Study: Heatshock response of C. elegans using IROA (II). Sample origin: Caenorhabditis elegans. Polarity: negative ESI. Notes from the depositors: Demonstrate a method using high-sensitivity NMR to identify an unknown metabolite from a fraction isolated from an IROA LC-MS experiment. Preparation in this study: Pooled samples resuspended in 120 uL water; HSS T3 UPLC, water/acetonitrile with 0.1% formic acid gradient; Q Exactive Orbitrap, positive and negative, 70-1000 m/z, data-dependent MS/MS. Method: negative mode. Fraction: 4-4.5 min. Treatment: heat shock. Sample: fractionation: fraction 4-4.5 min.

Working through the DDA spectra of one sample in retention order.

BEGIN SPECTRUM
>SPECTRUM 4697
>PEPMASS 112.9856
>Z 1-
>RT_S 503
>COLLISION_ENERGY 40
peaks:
68.996 | 100 "CF3- (loss of CO2)"
84.991 | 4 "CF3O- (loss of CO)"
112.986 | 7 "precursor"
END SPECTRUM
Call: Ion formula C2F3O2-; adduct and structure open. Likely class: Carboxylic acids and derivatives. Possibly formed in the source.

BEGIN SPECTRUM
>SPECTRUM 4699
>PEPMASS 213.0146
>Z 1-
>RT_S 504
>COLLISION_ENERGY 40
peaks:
80.014 | 6 "C4H2NO-"
197.991 | 100
198.995 | 9
213.015 | 10 "precursor"
END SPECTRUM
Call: Likely formula C7H6N2O6 ([M-H]-, ion C7H5N2O6-).
Chance of each structure for C7H6N2O6 [M-H]-: 2-Methoxy-4,6-dinitrophenol, COc1cc([N+](=O)[O-])cc([N+](=O)[O-])c1O 0.10; 3,5-dinitroguaiacol, COc1c(O)cc([N+](=O)[O-])cc1[N+](=O)[O-] 0.06; 2-methoxy-3,4-dinitrophenol, COc1c(O)ccc([N+](=O)[O-])c1[N+](=O)[O-] 0.04; other 0.80

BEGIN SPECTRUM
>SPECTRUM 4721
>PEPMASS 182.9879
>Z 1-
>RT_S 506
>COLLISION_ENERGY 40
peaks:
68.996 | 68 "CF3-"
86.987 | 9
92.994 | 6
112.986 | 100 "C2F3O2- (loss of CHF3)"
136.983 | 9
180.839 | 18
END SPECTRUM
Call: Ion formula C3HF6O2-; adduct and structure open. Likely class: Organooxygen compounds.

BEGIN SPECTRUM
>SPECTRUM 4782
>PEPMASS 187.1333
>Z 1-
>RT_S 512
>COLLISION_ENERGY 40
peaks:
59.013 | 100 "C2H3O2-"
85.930 | 8
97.066 | 10 "C6H9O- (loss of C4H10O2)"
99.926 | 32
100.914 | 12
100.954 | 62
101.925 | 14
118.965 | 9
125.097 | 56 "C8H13O- (loss of C2H6O2)"
144.961 | 30
END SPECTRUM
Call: Ion formula C10H19O3-; adduct and structure open.

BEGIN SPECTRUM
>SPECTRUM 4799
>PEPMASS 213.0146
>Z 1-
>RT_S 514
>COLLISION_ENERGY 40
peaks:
80.014 | 5 "C4H2NO-"
197.991 | 100
198.995 | 5
213.015 | 12 "precursor"
END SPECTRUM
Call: Likely formula C7H6N2O6 ([M-H]-, ion C7H5N2O6-).
Chance of each structure for C7H6N2O6 [M-H]-: 2-Methoxy-4,6-dinitrophenol, COc1cc([N+](=O)[O-])cc([N+](=O)[O-])c1O 0.10; 3,5-dinitroguaiacol, COc1c(O)cc([N+](=O)[O-])cc1[N+](=O)[O-] 0.06; 2-methoxy-3,4-dinitrophenol, COc1c(O)ccc([N+](=O)[O-])c1[N+](=O)[O-] 0.04; other 0.80

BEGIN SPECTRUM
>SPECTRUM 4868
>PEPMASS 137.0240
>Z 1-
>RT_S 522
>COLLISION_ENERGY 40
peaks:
65.998 | 12
80.965 | 10
92.051 | 22
93.035 | 100 "C6H5O- (loss of CO2)"
93.046 | 20
94.038 | 14
105.961 | 5
108.022 | 4
134.865 | 13
137.024 | 32 "precursor"
END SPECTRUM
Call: Likely formula C7H6O3 ([M-H]-, ion C7H5O3-).
Chance of each structure for C7H6O3 [M-H]-: Salicylic acid, O=C(O)c1ccccc1O 0.06; 3-hydroxybenzoic acid, O=C(O)c1cccc(O)c1 0.06; 4-Hydroxybenzoic acid, O=C(O)c1ccc(O)cc1 0.06; other 0.82

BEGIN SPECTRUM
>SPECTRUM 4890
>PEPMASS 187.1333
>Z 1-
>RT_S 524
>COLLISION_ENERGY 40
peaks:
59.013 | 100 "C2H3O2-"
85.930 | 9
99.927 | 11
100.914 | 7
100.954 | 43
101.925 | 8
115.921 | 6
116.050 | 6
118.966 | 6
125.097 | 37 "C8H13O- (loss of C2H6O2)"
END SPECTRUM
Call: Ion formula C10H19O3-; adduct and structure open.

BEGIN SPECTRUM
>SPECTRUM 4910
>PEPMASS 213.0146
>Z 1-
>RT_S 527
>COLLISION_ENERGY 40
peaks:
80.014 | 8 "C4H2NO-"
197.991 | 100
213.015 | 10 "precursor"
END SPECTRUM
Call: Likely formula C7H6N2O6 ([M-H]-, ion C7H5N2O6-).
Chance of each structure for C7H6N2O6 [M-H]-: 2-Methoxy-4,6-dinitrophenol, COc1cc([N+](=O)[O-])cc([N+](=O)[O-])c1O 0.10; 3,5-dinitroguaiacol, COc1c(O)cc([N+](=O)[O-])cc1[N+](=O)[O-] 0.06; 2-methoxy-3,4-dinitrophenol, COc1c(O)ccc([N+](=O)[O-])c1[N+](=O)[O-] 0.04; other 0.80
